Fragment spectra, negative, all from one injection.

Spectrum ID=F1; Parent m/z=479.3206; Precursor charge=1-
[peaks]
479.3207, 999 precursor
96.9605, 236 HO4S-
435.4237, 79
283.2647, 76 C18H35O2-
461.4052, 29
61.9883, 25
437.4004, 19
417.4096, 16
57.0349, 12 C3H5O-
-> Composition C28H47O4S-; not identified further. Likely class: Steroids and steroid derivatives. Observed at 436 s. Collision energy 28.

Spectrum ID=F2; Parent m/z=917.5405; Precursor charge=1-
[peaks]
917.5400, 999 precursor
283.2647, 391 C18H35O2-
241.0121, 367 C6H10O8P-
78.9587, 148 O3P-
152.9960, 103 C3H6O5P-
335.2241, 95 C20H31O4-
167.1083, 56 C10H15O2-
96.9699, 42 H2O4P-
223.0017, 41 C6H8O7P-
317.2121, 35 C20H29O3-
581.3100, 35 C27H50O11P-
193.1232, 34 C12H17O2-
259.0228, 33 C6H12O9P-
419.2577, 33 C21H40O6P-
-> C47H82O15P-; most likely C47H83O15P as [M-H]-. No structure assigned. Observed at 436 s. Collision energy 28.

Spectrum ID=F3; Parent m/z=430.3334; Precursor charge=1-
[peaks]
430.3333, 999 precursor
164.0719, 684 C9H10NO2-
147.0454, 182 C9H7O2-
282.2804, 169 C18H36NO-
91.0556, 97 C7H7-
294.2816, 39 C19H36NO-
213.0241, 31
-> Composition C27H44NO3-; not identified further. Observed at 437 s. Collision energy 28.

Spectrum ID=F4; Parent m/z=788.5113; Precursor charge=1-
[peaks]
293.1765, 999 C17H25O4-
283.2650, 769 C18H35O2-
325.2028, 666 C18H29O5-
788.5115, 612 precursor
249.1862, 286 C16H25O2-
281.2121, 90
275.1654, 89 C17H23O3-
140.0121, 76
251.2014, 73
78.9587, 72
294.1801, 67
196.0385, 66 C5H11NO5P-
61.9883, 61
284.2697, 50
-> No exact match. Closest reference: PE 34:3;O3 ([M-H]- 760.4770), shifted by +28.0313 (+C2H4). 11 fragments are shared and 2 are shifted. Ion C41H75NO11P-, neutral C41H76NO11P. Suggests C2H4 more (chain two carbons longer, or two methyls). Treat the relationship as a lead only. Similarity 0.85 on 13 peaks. Observed at 437 s. Collision energy 28.

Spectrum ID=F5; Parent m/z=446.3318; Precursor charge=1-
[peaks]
446.3320, 999 precursor
61.9881, 16
300.9670, 11
79.9568, 8
106.9813, 7 C2H3O3S-
78.9587, 6
87.0090, 6 C3H3O3-
-> Composition C24H48NO4S-; not identified further. Observed at 438 s. Collision energy 28.

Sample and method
Species: Mus musculus
Mass spectrometer: Thermo Q Exactive HF hybrid Orbitrap
Material: liver
Medium: standard chow diet
Data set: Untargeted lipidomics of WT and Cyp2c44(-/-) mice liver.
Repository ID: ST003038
